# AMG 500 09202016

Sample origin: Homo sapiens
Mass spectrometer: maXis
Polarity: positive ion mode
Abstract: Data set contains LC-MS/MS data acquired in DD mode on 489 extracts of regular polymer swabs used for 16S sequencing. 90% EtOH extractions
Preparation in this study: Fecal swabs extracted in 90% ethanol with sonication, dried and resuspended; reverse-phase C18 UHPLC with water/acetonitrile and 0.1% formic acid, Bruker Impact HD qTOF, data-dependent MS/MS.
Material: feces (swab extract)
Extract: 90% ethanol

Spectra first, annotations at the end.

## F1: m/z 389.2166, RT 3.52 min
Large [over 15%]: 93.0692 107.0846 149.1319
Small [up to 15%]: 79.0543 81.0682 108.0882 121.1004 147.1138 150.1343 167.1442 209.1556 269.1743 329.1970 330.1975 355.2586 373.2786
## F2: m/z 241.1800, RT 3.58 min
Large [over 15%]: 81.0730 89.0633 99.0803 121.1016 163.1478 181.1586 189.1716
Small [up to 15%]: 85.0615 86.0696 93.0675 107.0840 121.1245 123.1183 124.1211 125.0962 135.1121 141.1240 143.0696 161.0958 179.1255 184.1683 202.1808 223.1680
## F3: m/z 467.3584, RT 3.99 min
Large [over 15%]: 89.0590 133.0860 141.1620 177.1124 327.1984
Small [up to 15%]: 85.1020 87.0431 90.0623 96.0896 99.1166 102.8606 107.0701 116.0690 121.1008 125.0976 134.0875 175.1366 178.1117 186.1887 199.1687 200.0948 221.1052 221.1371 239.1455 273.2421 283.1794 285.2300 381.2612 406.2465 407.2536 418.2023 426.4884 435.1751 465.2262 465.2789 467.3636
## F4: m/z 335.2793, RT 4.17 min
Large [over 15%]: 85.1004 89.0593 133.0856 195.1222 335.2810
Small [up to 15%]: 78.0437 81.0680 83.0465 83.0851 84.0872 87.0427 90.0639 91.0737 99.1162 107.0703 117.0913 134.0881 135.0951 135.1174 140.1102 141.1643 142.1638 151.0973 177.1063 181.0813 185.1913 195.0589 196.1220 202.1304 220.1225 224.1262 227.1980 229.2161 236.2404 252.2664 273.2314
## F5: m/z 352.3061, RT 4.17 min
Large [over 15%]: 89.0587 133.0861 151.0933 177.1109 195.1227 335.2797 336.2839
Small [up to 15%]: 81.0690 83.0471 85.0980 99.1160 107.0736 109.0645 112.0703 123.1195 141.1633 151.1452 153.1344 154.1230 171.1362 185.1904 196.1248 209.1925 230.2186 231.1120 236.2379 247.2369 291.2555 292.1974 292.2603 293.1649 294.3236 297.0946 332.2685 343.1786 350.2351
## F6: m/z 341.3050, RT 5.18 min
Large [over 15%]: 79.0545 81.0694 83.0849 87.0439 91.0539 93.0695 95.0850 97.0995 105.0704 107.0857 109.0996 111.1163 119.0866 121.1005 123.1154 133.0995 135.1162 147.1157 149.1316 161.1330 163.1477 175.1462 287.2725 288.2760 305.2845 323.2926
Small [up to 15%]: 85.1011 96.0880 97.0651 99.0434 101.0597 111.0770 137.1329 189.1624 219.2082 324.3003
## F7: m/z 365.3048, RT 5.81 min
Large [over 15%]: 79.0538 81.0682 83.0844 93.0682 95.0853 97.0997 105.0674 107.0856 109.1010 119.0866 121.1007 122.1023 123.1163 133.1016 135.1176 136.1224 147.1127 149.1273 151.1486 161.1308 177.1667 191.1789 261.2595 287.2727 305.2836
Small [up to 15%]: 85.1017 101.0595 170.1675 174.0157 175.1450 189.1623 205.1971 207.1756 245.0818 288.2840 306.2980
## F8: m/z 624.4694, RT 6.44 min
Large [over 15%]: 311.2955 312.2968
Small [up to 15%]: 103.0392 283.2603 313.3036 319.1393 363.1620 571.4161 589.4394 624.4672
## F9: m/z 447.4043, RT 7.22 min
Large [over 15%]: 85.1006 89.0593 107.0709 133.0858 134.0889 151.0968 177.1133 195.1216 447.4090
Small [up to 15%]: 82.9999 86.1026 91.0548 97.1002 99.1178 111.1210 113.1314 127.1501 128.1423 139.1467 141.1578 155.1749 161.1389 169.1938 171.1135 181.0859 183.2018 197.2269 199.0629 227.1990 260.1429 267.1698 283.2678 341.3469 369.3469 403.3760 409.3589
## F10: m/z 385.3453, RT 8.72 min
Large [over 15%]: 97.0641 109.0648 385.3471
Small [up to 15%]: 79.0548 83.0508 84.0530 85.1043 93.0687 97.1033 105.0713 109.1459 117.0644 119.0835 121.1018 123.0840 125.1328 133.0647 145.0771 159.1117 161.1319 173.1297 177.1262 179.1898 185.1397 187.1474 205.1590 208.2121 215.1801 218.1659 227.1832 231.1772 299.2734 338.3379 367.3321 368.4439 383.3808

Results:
F1 (389.2166): Ion C19H33O8+, likely [M+H]+ of C19H32O8; structure open. Likely class: Carboxylic acids and derivatives.
Peaks: m/z 329.1970 C17H29O6+ (loss of C2H4O2); m/z 269.1743 C15H25O4+ (loss of C4H8O4); m/z 149.1319 C11H17+; m/z 121.1004 C9H13+; m/z 107.0846 C8H11+; m/z 93.0692 C7H9+; m/z 79.0543 C6H7+
F2 (241.1800): Ion formula C14H25O3+; adduct and structure open. (p = 0.99).
Peaks: m/z 223.1680 C14H23O2+ (loss of H2O); m/z 181.1586 C12H21O+ (loss of C2H4O2); m/z 163.1478 C12H19+ (loss of C2H6O3); m/z 161.0958 C11H13O+ (loss of C3H12O2); m/z 143.0696 C7H11O3+ (loss of C7H14); m/z 125.0962 C8H13O+ (loss of C6H12O2); m/z 121.1016 C9H13+ (loss of C5H12O3); m/z 99.0803 C6H11O+ (loss of C8H14O2)
F3 (467.3584): Ion C24H51O8+, likely [M+H]+ of C24H50O8; structure open.
Ranked candidates for C24H50O8 [M+H]+: CCCCCCCCCCOCCOCCOCCOCCOCCOCCOCCO, p=47%; not listed, p=53%
Peaks: m/z 221.1371 C10H21O5+; m/z 199.1687 C12H23O2+; m/z 177.1124 C8H17O4+; m/z 133.0860 C6H13O3+; m/z 99.1166 C7H15+; m/z 89.0590 C4H9O2+; m/z 85.1020 C6H13+
F4 (335.2793): Ion formula C18H39O5+; adduct and structure open. (p = 1.00).
Peaks: m/z 335.2810 precursor; m/z 195.1222 C8H19O5+ (loss of C10H20); m/z 151.0973 C6H15O4+ (loss of C12H24O); m/z 141.1643 C10H21+ (loss of C8H18O5); m/z 107.0703 C4H11O3+; m/z 99.1162 C7H15+; m/z 85.1004 C6H13+; m/z 83.0851 C6H11+
F5 (352.3061): Ion C18H42NO5+, likely [M+NH4]+ of C18H38O5; structure open. Likely class: Organooxygen compounds. (p = 0.93).
Ranked candidates for C18H38O5 [M+NH4]+: 2-[2-[2-(2-decoxyethoxy)ethoxy]ethoxy]ethanol, CCCCCCCCCCOCCOCCOCCOCCO, p=37%; 2-[2-[2-[2-(8-methylnonoxy)ethoxy]ethoxy]ethoxy]ethanol, CC(C)CCCCCCCOCCOCCOCCOCCO, p=5%; not listed, p=58%
Peaks: m/z 335.2797 C18H39O5+ (loss of NH3); m/z 236.2379 C16H30N+ (loss of C2H12O5); m/z 195.1227 C8H19O5+ (loss of C10H23N); m/z 185.1904 C12H25O+ (loss of C6H17NO4); m/z 154.1230 C9H16NO+ (loss of C9H26O4); m/z 141.1633 C10H21+; m/z 109.0645 C7H9O+; m/z 99.1160 C7H15+
F6 (341.3050): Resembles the [M+H]+ spectrum of MG 18:2 (m/z 355.2843); the precursor differs by +H2 -O. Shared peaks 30, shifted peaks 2. Likely C21H40O3, observed as [M+H]+. Treat the relationship as a lead only.
Peaks: m/z 323.2926 C21H39O2+ (loss of H2O); m/z 163.1477 C12H19+ (loss of C9H22O3); m/z 161.1330 C12H17+ (loss of C9H24O3); m/z 149.1316 C11H17+ (loss of C10H24O3); m/z 147.1157 C11H15+ (loss of C10H26O3); m/z 137.1329 C10H17+; m/z 135.1162 C10H15+; m/z 121.1005 C9H13+; m/z 111.1163 C8H15+; m/z 107.0857 C8H11+; m/z 105.0704 C8H9+; m/z 97.0651 C6H9O+; m/z 95.0850 C7H11+; m/z 93.0695 C7H9+; m/z 91.0539 C7H7+; m/z 85.1011 C6H13+; m/z 83.0849 C6H11+; m/z 81.0694 C6H9+; m/z 79.0545 C6H7+
F7 (365.3048): Ion formula C23H41O3+; adduct and structure open.
Peaks: m/z 305.2836 C21H37O+ (loss of C2H4O2); m/z 287.2727 C21H35+ (loss of C2H6O3); m/z 191.1789 C14H23+ (loss of C9H18O3); m/z 189.1623 C14H21+ (loss of C9H20O3); m/z 151.1486 C11H19+; m/z 135.1176 C10H15+; m/z 133.1016 C10H13+; m/z 123.1163 C9H15+; m/z 121.1007 C9H13+; m/z 109.1010 C8H13+; m/z 107.0856 C8H11+; m/z 101.0595 C5H9O2+; m/z 95.0853 C7H11+; m/z 85.1017 C6H13+; m/z 83.0844 C6H11+; m/z 79.0538 C6H7+
F8 (624.4694): Ion C32H66NO10+, likely [M+NH4]+ of C32H62O10; structure open. (p = 0.96).
Ranked candidates for C32H62O10 [M+NH4]+: polysorbate 60, CCCCCCCCCCCCCCCCCC(=O)OCCOCC(OCCO)C1OCC(OCCO)C1OCCO, p=30%; CCCCCCCCCCCCCCCCCC(=O)OCCOCCOCCOCCOCCOCCOCC(=O)O, p=30%; not listed, p=40%
Peaks: m/z 571.4161 C32H59O8+ (loss of 2 H2O + NH3); m/z 311.2955 C20H39O2+; m/z 103.0392 C4H7O3+
F9 (447.4043): Ion C26H55O5+, likely [M+H]+ of C26H54O5; structure open.
Ranked candidates for C26H54O5 [M+H]+: 2-[2-[2-(2-octadecoxyethoxy)ethoxy]ethoxy]ethanol, CCCCCCCCCCCCCCCCCCOCCOCCOCCOCCO, p=49%; not listed, p=51%
Peaks: m/z 447.4090 precursor; m/z 195.1216 C8H19O5+; m/z 169.1938 C12H25+; m/z 151.0968 C6H15O4+; m/z 113.1314 C8H17+; m/z 107.0709 C4H11O3+; m/z 97.1002 C7H13+; m/z 85.1006 C6H13+
F10 (385.3453): Ion formula C27H45O+; adduct and structure open. Likely class: Steroids and steroid derivatives.
Ranked candidates for C27H44O [M+H]+: CCC1C2CCC3=CC(=O)CCC3(C)C2CCC1(C)C(C)CCCC=C(C)C, p=8%; CCCCCCCCC1CCC2C3CCC4=CC(=O)CCC4(C)C3CCC12C, p=4%; not listed, p=88%
Peaks: m/z 385.3471 precursor; m/z 299.2734 C22H35+ (loss of C5H10O); m/z 215.1801 C16H23+ (loss of C11H22O); m/z 205.1590 C14H21O+ (loss of C13H24); m/z 187.1474 C14H19+ (loss of C13H26O); m/z 177.1262 C12H17O+; m/z 161.1319 C12H17+; m/z 133.0647 C9H9O+; m/z 125.1328 C9H17+; m/z 121.1018 C9H13+; m/z 109.0648 C7H9O+; m/z 97.0641 C6H9O+; m/z 93.0687 C7H9+; m/z 79.0548 C6H7+
